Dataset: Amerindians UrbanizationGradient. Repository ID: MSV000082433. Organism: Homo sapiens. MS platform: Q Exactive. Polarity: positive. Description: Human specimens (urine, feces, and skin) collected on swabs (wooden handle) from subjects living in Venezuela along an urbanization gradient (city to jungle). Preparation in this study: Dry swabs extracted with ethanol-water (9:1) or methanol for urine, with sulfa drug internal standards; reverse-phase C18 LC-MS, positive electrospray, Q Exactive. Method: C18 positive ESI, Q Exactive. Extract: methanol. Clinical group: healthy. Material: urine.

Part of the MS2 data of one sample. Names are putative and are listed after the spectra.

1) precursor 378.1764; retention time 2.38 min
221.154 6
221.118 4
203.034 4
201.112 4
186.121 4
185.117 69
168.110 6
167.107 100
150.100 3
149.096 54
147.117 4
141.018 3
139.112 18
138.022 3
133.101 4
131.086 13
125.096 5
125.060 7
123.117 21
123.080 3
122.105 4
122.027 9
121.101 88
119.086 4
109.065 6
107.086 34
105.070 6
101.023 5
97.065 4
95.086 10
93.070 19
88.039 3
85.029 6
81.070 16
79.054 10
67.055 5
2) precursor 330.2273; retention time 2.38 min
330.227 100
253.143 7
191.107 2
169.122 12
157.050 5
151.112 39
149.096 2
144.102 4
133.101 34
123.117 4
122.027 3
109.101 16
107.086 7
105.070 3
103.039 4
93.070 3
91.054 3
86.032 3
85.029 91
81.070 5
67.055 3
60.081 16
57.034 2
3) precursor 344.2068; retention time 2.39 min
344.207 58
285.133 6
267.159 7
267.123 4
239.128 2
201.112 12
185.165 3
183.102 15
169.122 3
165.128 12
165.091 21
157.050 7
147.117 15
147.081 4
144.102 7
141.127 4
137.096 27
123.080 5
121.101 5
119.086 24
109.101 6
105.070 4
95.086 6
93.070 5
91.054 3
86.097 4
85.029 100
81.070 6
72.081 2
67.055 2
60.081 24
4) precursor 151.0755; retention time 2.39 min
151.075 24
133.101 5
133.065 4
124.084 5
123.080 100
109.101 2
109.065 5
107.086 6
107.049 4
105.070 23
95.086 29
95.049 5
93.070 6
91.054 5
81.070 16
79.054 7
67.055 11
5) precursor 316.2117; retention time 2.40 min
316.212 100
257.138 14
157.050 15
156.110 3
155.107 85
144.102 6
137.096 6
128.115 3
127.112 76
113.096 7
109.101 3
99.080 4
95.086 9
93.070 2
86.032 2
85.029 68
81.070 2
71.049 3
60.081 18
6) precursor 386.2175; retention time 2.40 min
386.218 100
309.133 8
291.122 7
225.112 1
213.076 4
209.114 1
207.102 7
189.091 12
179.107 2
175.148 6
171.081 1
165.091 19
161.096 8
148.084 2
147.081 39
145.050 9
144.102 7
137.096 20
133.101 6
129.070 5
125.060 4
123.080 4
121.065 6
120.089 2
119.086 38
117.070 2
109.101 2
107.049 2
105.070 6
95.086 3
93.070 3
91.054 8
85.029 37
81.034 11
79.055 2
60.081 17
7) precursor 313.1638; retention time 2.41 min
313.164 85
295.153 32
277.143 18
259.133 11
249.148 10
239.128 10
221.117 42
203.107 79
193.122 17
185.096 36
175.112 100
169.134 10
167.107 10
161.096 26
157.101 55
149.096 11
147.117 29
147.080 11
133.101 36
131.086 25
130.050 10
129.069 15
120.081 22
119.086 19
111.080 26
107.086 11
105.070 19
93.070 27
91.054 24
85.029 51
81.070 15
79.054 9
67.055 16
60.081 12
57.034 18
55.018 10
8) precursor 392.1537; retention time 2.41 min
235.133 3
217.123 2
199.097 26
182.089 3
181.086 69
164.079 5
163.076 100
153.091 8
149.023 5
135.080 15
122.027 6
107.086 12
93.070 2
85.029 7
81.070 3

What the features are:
1 (378.1764): C16H28NO9+; most likely C16H24O9 as [M+NH4]+. No structure assigned.
Annotated peaks: 67.055 C5H7+ | 79.054 C6H7+ | 81.070 C6H9+ | 85.029 C4H5O2+ | 93.070 C7H9+ | 95.086 C7H11+ | 101.023 C4H5O3+ | 105.070 C8H9+ | 107.086 C8H11+ | 109.065 C7H9O+ | 119.086 C9H11+ | 121.101 C9H13+ | 123.117 C9H15+ | 125.060 C7H9O2+ | 125.096 C8H13O+ | 131.086 C10H11+ | 139.112 C9H15O+ | 149.096 C10H13O+ | 167.107 C10H15O2+ | 185.117 C10H17O3+ | 203.034 C11H7O4+ | 221.154 C14H21O2+
2 (330.2273): [M+H]+ of CAR 10:1;O, C17H31NO5 (rule-based lipid annotation). The places of the oxygens and of any double bond are not determined.
Annotated peaks: 60.081 C3H10N+ | 81.070 C6H9+ | 85.029 C4H5O2+ | 103.039 C4H7O3+ | 107.086 C8H11+ | 109.101 C8H13+ | 123.117 C9H15+ | 133.101 C10H13+ | 144.102 C7H14NO2+ | 151.112 C10H15O+ | 157.050 C7H9O4+ | 169.122 C10H17O2+ | 253.143 C14H21O4+ | 330.227 C17H32NO5+ (precursor)
3 (344.2068): acylcarnitine; CAR 10:2;O2; C17H29NO6; [M+H]+. Only the carbons, unsaturation and extra oxygens of the chain are known.
Annotated peaks: 60.081 C3H10N+ | 81.070 C6H9+ | 85.029 C4H5O2+ | 86.097 C5H12N+ | 93.070 C7H9+ | 95.086 C7H11+ | 109.101 C8H13+ | 119.086 C9H11+ | 121.101 C9H13+ | 123.080 C8H11O+ | 137.096 C9H13O+ | 144.102 C7H14NO2+ | 147.081 C10H11O+ | 147.117 C11H15+ | 157.050 C7H9O4+ | 165.091 C10H13O2+ | 165.128 C11H17O+ | 183.102 C10H15O3+ | 201.112 C10H17O4+ | 267.123 C14H19O5+ | 267.159 C15H23O4+ | 285.133 C14H21O6+ | 344.207 C17H30NO6+ (precursor)
4 (151.0755): Composition C9H11O2+; not identified further. Possibly formed in the source.
Annotated peaks: 67.055 C5H7+ | 79.054 C6H7+ | 81.070 C6H9+ | 91.054 C7H7+ | 93.070 C7H9+ | 95.049 C6H7O+ | 95.086 C7H11+ | 105.070 C8H9+ | 107.049 C7H7O+ | 107.086 C8H11+ | 109.065 C7H9O+ | 123.080 C8H11O+ | 133.065 C9H9O+ | 151.075 C9H11O2+ (precursor)
5 (316.2117): [M+H]+ of CAR 9:1;O, C16H29NO5 (rule-based lipid annotation).
Annotated peaks: 60.081 C3H10N+ | 85.029 C4H5O2+ | 95.086 C7H11+ | 99.080 C6H11O+ | 113.096 C7H13O+ | 127.112 C8H15O+ | 137.096 C9H13O+ | 144.102 C7H14NO2+ | 155.107 C9H15O2+ | 157.050 C7H9O4+ | 257.138 C13H21O5+ | 316.212 C16H30NO5+ (precursor)
6 (386.2175): C19H32NO7+; most likely C19H31NO7 as [M+H]+. No structure assigned.
Annotated peaks: 60.081 C3H10N+ | 79.055 C6H7+ | 81.034 C5H5O+ | 85.029 C4H5O2+ | 91.054 C7H7+ | 93.070 C7H9+ | 95.086 C7H11+ | 105.070 C8H9+ | 109.101 C8H13+ | 117.070 C9H9+ | 119.086 C9H11+ | 121.065 C8H9O+ | 123.080 C8H11O+ | 125.060 C7H9O2+ | 129.070 C10H9+ | 133.101 C10H13+ | 137.096 C9H13O+ | 144.102 C7H14NO2+ | 145.050 C6H9O4+ | 147.081 C10H11O+ | 161.096 C11H13O+ | 165.091 C10H13O2+ | 175.148 C13H19+ | 179.107 C11H15O2+ | 189.091 C12H13O2+ | 207.102 C12H15O3+ | 213.076 C10H13O5+ | 291.122 C16H19O5+ | 309.133 C16H21O6+ | 386.218 C19H32NO7+ (precursor)
7 (313.1638): Precursor ion composition C16H25O6+; no structure assigned.
Annotated peaks: 55.018 C3H3O+ | 57.034 C3H5O+ | 67.055 C5H7+ | 79.054 C6H7+ | 81.070 C6H9+ | 85.029 C4H5O2+ | 91.054 C7H7+ | 93.070 C7H9+ | 105.070 C8H9+ | 107.086 C8H11+ | 111.080 C7H11O+ | 119.086 C9H11+ | 129.069 C10H9+ | 131.086 C10H11+ | 133.101 C10H13+ | 147.080 C10H11O+ | 147.117 C11H15+ | 149.096 C10H13O+ | 157.101 C12H13+ | 161.096 C11H13O+ | 167.107 C10H15O2+ | 175.112 C12H15O+ | 185.096 C13H13O+ | 193.122 C12H17O2+ | 203.107 C13H15O2+ | 221.117 C13H17O3+ | 239.128 C13H19O4+ | 249.148 C15H21O3+ | 259.133 C16H19O3+ | 277.143 C16H21O4+ | 295.153 C16H23O5+ | 313.164 C16H25O6+ (precursor)
8 (392.1537): C16H26NO10+; most likely C16H22O10 as [M+NH4]+. No structure assigned.
Chance of each structure for C16H22O10 [M+NH4]+: CC(=CC1C(C(=O)OC2OC(C(=O)O)C(O)C(O)C2O)C1(C)C)C(=O)O, p=0.13 | not listed, p=0.87
Annotated peaks: 85.029 C4H5O2+ | 107.086 C8H11+ | 135.080 C9H11O+ | 149.023 C8H5O3+ | 153.091 C9H13O2+ | 163.076 C10H11O2+ | 181.086 C10H13O3+ | 199.097 C10H15O4+
